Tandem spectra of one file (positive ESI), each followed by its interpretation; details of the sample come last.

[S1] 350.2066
72.0810 <156>[C4H10N+] 86.0964 <646>[C5H12N+] 120.0807 <1000>[C8H10N+] 121.0838 <41> 143.0941 <98> 219.1490 <174>[C13H19N2O+] 233.1647 <407>[C14H21N2O+] 237.1232 <66>[C12H17N2O3+] 247.1443 <45>[C14H19N2O2+] 250.1542 <45>[C13H20N3O2+]
261.1594 <85>[C15H21N2O2+ (loss of C3H7NO2)]
-> C18H28N3O4+; most likely C18H27N3O4 as [M+H]+. No structure assigned. Estimated probability 0.98. RT 120 s.
Possible structures for C18H27N3O4 [M+H]+ (probability): Leu-Phe-Ala, CC(C)CC(N)C(=O)NC(Cc1ccccc1)C(=O)NC(C)C(=O)O, p=6%; Phe-Leu-Ala, CC(C)CC(NC(=O)C(N)Cc1ccccc1)C(=O)NC(C)C(=O)O, p=4%; none of these, p=90%

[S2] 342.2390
70.0654 <1000>[C4H8N+] 72.0446 <52> 86.0965 <258>[C5H12N+] 170.1173 <99> 183.1491 <320>[C10H19N2O+] 211.1440 <182>[C11H19N2O2+] 229.1545 <893>[C11H21N2O3+] 342.2386 <151>[C17H32N3O4+ (precursor)]
-> Neutral formula C17H31N3O4 ([M+H]+); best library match diprotin A, SMILES C1CCN(C(=O)C(N)C(C)CC)C1C(=O)NC(C(=O)O)C(C)CC. No standard was run, so an isomer is possible. (Organic acids and derivatives > Carboxylic acids and derivatives). RT 120 s.

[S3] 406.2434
58.0655 <56>[C3H8N+] 144.1018 <98>[C7H14NO2+] 162.1123 <47>[C7H16NO3+] 236.1490 <1000>[C10H22NO5+] 388.2328 <341>[C19H34NO7+ (loss of H2O)] 406.2433 <643>[C19H36NO8+ (precursor)]
-> C19H36NO8+; most likely C19H35NO8 as [M+H]+. No structure assigned. Likely class: Fatty Acyls. Estimated probability 0.97. RT 122 s.

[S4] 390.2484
58.0655 <49>[C3H8N+] 109.1012 <42>[C8H13+] 144.1018 <101>[C7H14NO2+] 149.0232 <133>[C8H5O3+] 236.1491 <1000>[C10H22NO5+] 237.1524 <45> 372.2379 <237>[C19H34NO6+ (loss of H2O)] 390.2485 <647>[C19H36NO7+ (precursor)]
-> Ion C19H36NO7+; neutral C19H35NO7, RDBE 3; structure open. RT 124 s.

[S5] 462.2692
58.0655 <57>[C3H8N+] 70.0653 <42>[C4H8N+] 144.1019 <81>[C7H14NO2+] 162.1123 <42>[C7H16NO3+] 236.1491 <1000>[C10H22NO5+] 237.1524 <51> 444.2588 <206>[C22H38NO8+ (loss of H2O)] 462.2692 <535>[C22H40NO9+ (precursor)]
-> Level 4: C22H39NO9 | [M+H]+. RT 125 s.

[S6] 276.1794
71.0495 <218>[C4H7O+] 81.0701 <150>[C6H9+] 86.0966 <349>[C5H12N+] 87.0441 <184>[C4H7O2+] 88.0393 <168>[C3H6NO2+] 112.0756 <243>[C6H10NO+] 121.1010 <159>[C9H13+] 139.1117 <303>[C9H15O+] 144.0655 <151>[C6H10NO3+] 146.1174 <247>[C7H16NO2+]
158.0812 <162>[C7H12NO3+] 170.1178 <208>[C9H16NO2+] 184.1333 <1000>[C10H18NO2+ (loss of C3H8O3)] 198.1490 <165>[C11H20NO2+ (loss of C2H6O3)] 216.1594 <156>[C11H22NO3+ (loss of C2H4O2)] 240.1599 <162>[C13H22NO3+ (loss of 2 H2O)] 259.1538 <195>[C13H23O5+ (loss of NH3)] 276.1807 <808>[C13H26NO5+ (precursor)]
-> Best ion formula, uncertain: C13H26NO5+. Estimated probability 0.65. RT 126 s.

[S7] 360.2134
72.0810 <578>[C4H10N+] 86.0965 <723>[C5H12N+] 88.0395 <41>[C3H6NO2+] 127.0864 <96>[C6H11N2O+] 132.1017 <56>[C6H14NO2+] 142.0863 <116>[C7H12NO2+] 143.1179 <130>[C7H15N2O+] 146.1175 <972>[C7H16NO2+] 169.0972 <101>[C8H13N2O2+] 171.1130 <86>[C8H15N2O2+]
184.1691 <56>[C11H22NO+] 187.1077 <1000>[C8H15N2O3+] 198.1850 <186>[C12H24NO+] 199.1888 <55> 201.1232 <166>[C9H17N2O3+] 215.1027 <262>[C9H15N2O4+] 261.1445 <82>[C11H21N2O5+ (loss of C5H9NO)] 269.1343 <43>
-> C16H30N3O6+; most likely C16H29N3O6 as [M+H]+. No structure assigned. Likely class: Polypeptides. Estimated probability 0.98. RT 127 s.

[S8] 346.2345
72.0810 <362>[C4H10N+] 74.0602 <122>[C3H8NO+] 86.0965 <390>[C5H12N+] 101.0710 <131>[C4H9N2O+] 128.1070 <141>[C7H14NO+] 129.1021 <46>[C6H13N2O+] 132.1019 <62>[C6H14NO2+] 146.1175 <488>[C7H16NO2+] 173.1285 <1000>[C8H17N2O2+] 187.1440 <123>[C9H19N2O2+]
201.1233 <301>[C9H17N2O3+] 247.1652 <99>[C11H23N2O4+ (loss of C5H9NO)] 302.1953 <43>[C15H28NO5+ (loss of CH4N2)]
-> C16H32N3O5+; most likely C16H31N3O5 as [M+H]+. No structure assigned. Likely class: Polypeptides. Estimated probability 0.98. RT 127 s.

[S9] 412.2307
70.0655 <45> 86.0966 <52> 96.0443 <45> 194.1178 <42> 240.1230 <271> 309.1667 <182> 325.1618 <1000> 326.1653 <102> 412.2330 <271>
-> Unknown. RT 127 s.

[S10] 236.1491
67.0546 <58>[C5H7+] 109.1012 <224>[C8H13+] 155.1066 <328>[C9H15O2+ (loss of CH7NO3)] 173.1173 <1000>[C9H17O3+ (loss of CH5NO2)] 201.1121 <92>[C10H17O4+ (loss of H2O + NH3)]
-> The ion is C10H22NO5+. Estimated probability 1.00. Possibly an in-source product of S5. RT 128 s.

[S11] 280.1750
55.0547 <108>[C4H7+] 67.0545 <71>[C5H7+] 69.0336 <46>[C4H5O+] 79.0542 <49>[C6H7+] 83.0856 <138>[C6H11+] 97.1011 <485>[C7H13+] 107.0854 <104>[C8H11+] 120.0807 <70> 125.0960 <641>[C8H13O+] 135.0805 <61>[C9H11O+]
143.1066 <47>[C8H15O2+] 153.0906 <61>[C9H13O2+] 171.1015 <164>[C9H15O3+] 189.1120 <840>[C9H17O4+ (loss of C3H9NO2)] 227.1277 <1000>[C12H19O4+ (loss of 2 H2O + NH3)] 228.1309 <59> 245.1380 <976>[C12H21O5+ (loss of H2O + NH3)] 246.1410 <67>
-> C12H26NO6+; most likely C12H22O6 as [M+NH4]+. No structure assigned. Estimated probability 1.00. RT 131 s.

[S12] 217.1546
55.0549 <177>[C4H7+] 60.0448 <374>[C2H6NO+] 69.0704 <120>[C5H9+] 71.0859 <189>[C5H11+] 74.0606 <191>[C3H8NO+] 79.0545 <106>[C6H7+] 85.0397 <609>[C3H5N2O+] 86.0966 <225>[C5H12N+] 87.0554 <357>[C3H7N2O+] 97.1016 <122>[C7H13+]
99.0806 <207>[C6H11O+] 104.0344 <153>[C3H6NO3+] 114.1278 <281>[C7H16N+] 125.0963 <131>[C8H13O+ (loss of C2H8N2O2)] 142.1226 <672>[C8H16NO+ (loss of C2H5NO2)] 157.1227 <195>[C9H17O2+ (loss of CH4N2O)] 172.0976 <136>[C8H14NO3+ (loss of C2H7N)] 217.1545 <1000>[C10H21N2O3+ (precursor)]
-> The ion is C10H21N2O3+. Estimated probability 0.99. RT 131 s.

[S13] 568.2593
67.0545 <101>[C5H7+] 69.0338 <110>[C4H5O+] 81.0334 <45>[C5H5O+] 85.0285 <66>[C4H5O2+] 86.0965 <43> 97.0284 <134>[C5H5O2+] 109.1012 <247>[C8H13+] 127.0389 <75>[C6H7O3+] 155.1066 <92>[C9H15O2+] 173.0443 <158>[C7H9O5+]
173.1173 <232>[C9H17O3+] 187.0598 <41>[C8H11O5+] 229.1434 <1000>[C12H21O4+] 230.1459 <50> 257.1380 <46>[C13H21O5+]
-> Formula C24H38O14 ([M+NH4]+), rings plus double bonds: 6. No structure assigned. RT 131 s.

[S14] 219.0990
71.0493 <30>[C4H7O+] 79.0539 <27>[C6H7+] 81.0699 <65>[C6H9+] 84.0808 <17> 87.0441 <152>[C4H7O2+] 95.0854 <80>[C7H11+] 105.0698 <52>[C8H9+] 123.0804 <288>[C8H11O+ (loss of C3H5NaO2)] 139.1117 <76>[C9H15O+ (loss of C2HNaO2)] 141.0909 <35>[C8H13O2+ (loss of C3H3NaO)]
151.0753 <421>[C9H11O2+ (loss of C2H5NaO)] 169.0858 <33>[C9H13O3+ (loss of C2H3Na)] 172.9523 <35> 179.1062 <19>[C11H15O2+ (loss of HNaO)] 185.1170 <93> 197.0120 <18> 219.0992 <1000>[C11H16NaO3+ (precursor)]
-> The ion is C11H16NaO3+. Another ion of the same compound would help confirm this. Estimated probability 0.93. RT 132 s.

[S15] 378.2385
70.0654 <509>[C4H8N+] 71.0688 <147> 72.0811 <354>[C4H10N+] 86.0965 <1000>[C5H12N+] 120.0807 <959>[C8H10N+] 136.0615 <88> 185.1646 <430>[C10H21N2O+] 213.1598 <148>[C11H21N2O2+] 219.1492 <125>[C13H19N2O+] 230.1575 <122>
233.1648 <408>[C14H21N2O+] 261.1590 <114>[C15H21N2O2+] 264.1415 <121> 265.1525 <90> 323.0552 <224> 324.0580 <385> 341.0640 <142> 342.0690 <282>
-> C20H32N3O4+; most likely C20H31N3O4 as [M+H]+. No structure assigned. Estimated probability 0.95. RT 132 s.
Possible structures for C20H31N3O4 [M+H]+ (probability): Ile-Phe-Val, CCC(C)C(N)C(=O)NC(Cc1ccccc1)C(=O)NC(C(=O)O)C(C)C, p=23%; Leu-Phe-Val, CC(C)CC(N)C(=O)NC(Cc1ccccc1)C(=O)NC(C(=O)O)C(C)C, p=5%; Leu-Val-Phe, CC(C)CC(N)C(=O)NC(C(=O)NC(Cc1ccccc1)C(=O)O)C(C)C, p=4%; none of these, p=68%

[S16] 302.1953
72.0810 <76>[C4H10N+] 81.0699 <51>[C6H9+] 86.0601 <229>[C4H8NO+] 87.0440 <189>[C4H7O2+] 93.0698 <62>[C7H9+] 98.0600 <820>[C5H8NO+] 121.1011 <155>[C9H13+] 126.0549 <341>[C6H8NO2+] 149.0960 <268>[C10H13O+] 154.0862 <55>[C8H12NO2+]
166.1226 <78>[C10H16NO+] 184.1331 <140>[C10H18NO2+] 206.1538 <102>[C13H20NO+ (loss of C2H8O4)] 224.1644 <115>[C13H22NO2+ (loss of C2H6O3)] 234.1487 <104>[C14H20NO2+ (loss of CH8O3)] 252.1591 <960>[C14H22NO3+ (loss of CH6O2)] 253.1622 <60> 302.1953 <1000>[C15H28NO5+ (precursor)]
-> C15H28NO5+; most likely C15H27NO5 as [M+H]+. No structure assigned. Likely class: Carboxylic acids and derivatives. Estimated probability 0.96. RT 134 s.

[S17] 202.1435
71.0858 <111> 86.0601 <1000>[C4H8NO+] 87.0440 <66>[C4H7O2+ (*CCCC(=O)O)] 99.0804 <76>[C6H11O+ (*C(=O)CCCCC)] 104.0705 <216>[C4H10NO2+ (*NCCCC(=O)O)]
-> [M+H]+ of GABA-C6:0 (C10H19NO3); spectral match. CCCCCC(=O)NCCCC(=O)O. RT 136 s.

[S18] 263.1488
57.0340 <57>[C3H5O+] 67.0545 <452>[C5H7+] 81.0698 <66>[C6H9+] 83.0856 <66>[C6H11+] 87.0440 <78>[C4H7O2+] 95.0855 <66>[C7H11+] 109.1012 <1000>[C8H13+] 111.0803 <58>[C7H11O+] 119.0853 <91>[C9H11+] 125.0960 <72>[C8H13O+]
136.0615 <137> 137.0955 <78>[C9H13O+] 155.1066 <240>[C9H15O2+] 171.0017 <96> 173.1173 <550>[C9H17O3+ (loss of C3H6O3)] 189.1118 <59>[C9H17O4+ (loss of C3H6O2)] 216.9925 <70> 229.1434 <991>
-> C12H23O6+; most likely C12H22O6 as [M+H]+. No structure assigned. Estimated probability 0.96. RT 136 s.

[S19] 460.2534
70.0654 <267>[C4H8N+] 72.0809 <132>[C4H10N+] 73.0287 <192>[C3H5O2+] 86.0964 <561>[C5H12N+] 87.0440 <64>[C4H7O2+] 89.0596 <372>[C4H9O2+] 98.0603 <54>[C5H8NO+] 116.0704 <182>[C5H10NO2+] 128.0703 <53>[C6H10NO2+] 131.1289 <67>
133.0859 <221>[C6H13O3+] 179.0336 <120>[C9H7O4+] 198.1853 <248>[C12H24NO+] 201.1237 <67> 215.1393 <58> 236.1492 <1000>[C10H22NO5+] 442.2441 <149>[C22H36NO8+ (loss of H2O)] 460.2546 <677>[C22H38NO9+ (precursor)]
-> Level 4: C22H38NO9+. RT 137 s.

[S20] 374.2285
86.0965 <1000>[C5H12N+] 88.0393 <45>[C3H6NO2+] 141.1020 <70>[C7H13N2O+] 146.1175 <649>[C7H16NO2+] 156.1019 <106>[C8H14NO2+] 157.1335 <86>[C8H17N2O+] 167.0338 <69>[C8H7O4+] 183.1127 <98>[C9H15N2O2+] 184.1696 <165>[C11H22NO+] 191.0343 <69>[C10H7O4+]
201.1232 <895>[C9H17N2O3+] 229.1181 <179>[C10H17N2O4+] 243.0650 <78> 261.1447 <49>[C11H21N2O5+] 285.0382 <44> 339.0502 <171>
-> C17H32N3O6+; most likely C17H31N3O6 as [M+H]+. No structure assigned. Likely class: Polypeptides. Estimated probability 0.96. RT 139 s.

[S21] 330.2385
86.0602 <102>[C4H8NO+] 86.0965 <1000>[C5H12N+] 146.1175 <545>[C7H16NO2+] 157.1336 <693>[C8H17N2O+] 163.1121 <49>[C11H15O+] 181.1224 <52>[C11H17O2+] 185.1285 <222>[C9H17N2O2+] 191.1066 <45> 217.1548 <90>[C10H21N2O3+] 227.1280 <61>[C12H19O4+]
229.0746 <108> 247.0858 <62>
-> C16H32N3O4+; most likely C16H31N3O4 as [M+H]+. No structure assigned. Likely class: Polypeptides. Estimated probability 0.96. RT 139 s.

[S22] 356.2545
70.0654 <981>[C4H8N+] 86.0964 <225>[C5H12N+] 146.1174 <102>[C7H16NO2+] 183.1491 <151>[C10H19N2O+] 211.1440 <136>[C11H19N2O2+] 213.0394 <84> 231.0053 <143> 243.1700 <1000>[C12H23N2O3+] 244.1734 <58> 285.0386 <54>
356.2546 <114>[C18H34N3O4+ (precursor)]
-> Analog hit: diprotin A | CCC(C)C(N)C(=O)N1CCCC1C(=O)NC(C(=O)O)C(C)CC | [M+H]+ | delta +14.0157 | +CH2. (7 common, 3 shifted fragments) Ion C18H34N3O4+, neutral C18H33N3O4. Reads as one more CH2 (methylated form or homolog). RT 140 s.

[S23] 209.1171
67.0545 <672>[C5H7+] 79.0543 <405>[C6H7+] 81.0336 <1000>[C5H5O+] 81.0699 <523>[C6H9+] 83.0492 <255>[C5H7O+] 84.9597 <232> 91.0541 <246>[C7H7+] 93.0698 <403>[C7H9+] 95.0491 <281>[C6H7O+] 107.0490 <582>[C7H7O+]
111.0439 <352>[C6H7O2+ (loss of C6H10O)] 117.0697 <238>[C9H9+ (loss of C3H8O3)] 121.1011 <534>[C9H13+ (loss of C3H4O3)] 135.1166 <294>[C10H15+ (loss of C2H2O3)] 145.1011 <509>[C11H13+ (loss of CH2O2 + H2O)] 155.0854 <273>[C12H11+ (loss of 3 H2O)] 163.1117 <380>[C11H15O+ (loss of CH2O2)] 173.0960 <387>[C12H13O+ (loss of 2 H2O)]
-> The ion is C12H17O3+. Estimated probability 1.00. RT 142 s.

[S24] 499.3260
71.0858 <149>[C5H11+] 81.0700 <1000>[C6H9+] 95.0855 <124>[C7H11+] 99.0440 <100>[C5H7O2+] 99.0804 <254>[C6H11O+] 109.1012 <381>[C8H13+] 131.0856 <101>[C10H11+] 137.0595 <98>[C8H9O2+] 159.1167 <172>[C12H15+] 189.0908 <104>[C12H13O2+]
281.1533 <229> 283.1699 <123> 293.1896 <206> 299.1634 <153> 311.1999 <648> 391.2623 <127> 409.2735 <274>[C27H37O3+ (loss of H10O5)] 427.2848 <220>[C27H39O4+ (loss of H8O4)]
-> C27H47O8+; most likely C27H46O8 as [M+H]+. No structure assigned. Estimated probability 0.94. RT 143 s.

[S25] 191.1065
73.0650 <390>[C4H9O+] 95.0491 <286>[C6H7O+ (loss of C6H8O)] 105.0697 <230>[C8H9+ (loss of C4H6O2)] 105.9629 <245> 107.0490 <643>[C7H7O+ (loss of C5H8O)] 109.0648 <244>[C7H9O+ (loss of C5H6O)] 109.1013 <252>[C8H13+ (loss of C4H2O2)] 121.1009 <327>[C9H13+ (loss of C3H2O2)] 131.0855 <518>[C10H11+ (loss of C2H4O2)] 133.1013 <476>[C10H13+ (loss of C2H2O2)]
135.0803 <238>[C9H11O+ (loss of C3H4O)] 139.9821 <374> 145.1010 <403>[C11H13+ (loss of CH2O2)] 163.1117 <465>[C11H15O+ (loss of CO)] 167.9771 <742> 173.0960 <824>[C12H13O+ (loss of H2O)] 173.1323 <324> 191.1061 <1000>[C12H15O2+ (precursor)]
-> The ion is C12H15O2+. Estimated probability 1.00. RT 144 s.

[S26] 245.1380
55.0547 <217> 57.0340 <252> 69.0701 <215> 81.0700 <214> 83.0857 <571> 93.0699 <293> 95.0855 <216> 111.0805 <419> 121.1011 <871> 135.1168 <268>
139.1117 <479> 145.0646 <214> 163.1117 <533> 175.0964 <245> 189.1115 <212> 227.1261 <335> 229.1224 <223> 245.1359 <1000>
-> Unassigned. RT 145 s.

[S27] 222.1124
95.0854 <41>[C7H11+] 97.0283 <115>[C5H5O2+] 121.1010 <47>[C9H13+] 149.0234 <1000>[C8H5O3+ (loss of C4H11N)] 150.0265 <43> 163.1122 <43>[C11H15O+ (loss of CHNO2)] 165.0910 <49>[C10H13O2+ (loss of C2H3NO)] 181.1221 <123> 185.0756 <46> 194.0809 <87>[C10H12NO3+ (loss of C2H4)]
222.1126 <862>[C12H16NO3+ (precursor)]
-> The ion is C12H16NO3+. Estimated probability 0.92. RT 146 s.

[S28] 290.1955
67.0547 <63>[C5H7+] 81.0701 <116>[C6H9+] 86.0965 <419> 95.0856 <94>[C7H11+] 107.0856 <106>[C8H11+] 109.0649 <129>[C7H9O+] 111.0804 <248>[C7H11O+] 119.0857 <64>[C9H11+] 121.0647 <66>[C8H9O+] 132.1016 <69>
135.0806 <105>[C9H11O+] 149.0963 <74>[C10H13O+] 153.0912 <135>[C9H13O2+] 169.0860 <681> 185.1172 <248>[C10H17O3+] 195.1015 <1000>[C11H15O3+ (loss of C3H13NO2)] 227.1277 <868>[C12H19O4+ (loss of C2H9NO)] 229.1229 <64>
-> The ion is C14H28NO5+. Estimated probability 0.99. RT 147 s.

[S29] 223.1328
69.0337 <310>[C4H5O+] 73.0286 <208>[C3H5O2+] 81.0700 <170>[C6H9+] 93.0699 <222>[C7H9+] 95.0855 <299>[C7H11+] 97.0284 <1000>[C5H5O2+] 107.0855 <178>[C8H11+] 121.1011 <307>[C9H13+] 123.0803 <186>[C8H11O+] 135.1167 <213>[C10H15+ (loss of C3H4O3)]
139.1116 <159>[C9H15O+ (loss of C4H4O2)] 145.1010 <250>[C11H13+ (loss of C2H6O3)] 155.9748 <158> 163.1117 <271>[C11H15O+ (loss of C2H4O2)] 165.0910 <343>[C10H13O2+ (loss of C3H6O)] 181.1223 <960>[C11H17O2+ (loss of C2H2O)] 200.9725 <146> 223.1333 <441>[C13H19O3+ (precursor)]
-> The ion is C13H19O3+. Estimated probability 0.99. RT 147 s.

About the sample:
Source given for the study: environmental samples
Mass spectrometer: Q Exactive
Preparation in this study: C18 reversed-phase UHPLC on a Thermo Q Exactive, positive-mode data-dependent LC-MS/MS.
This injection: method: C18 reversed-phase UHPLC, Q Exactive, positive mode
Project: EMP 500 Metabolomics
Repository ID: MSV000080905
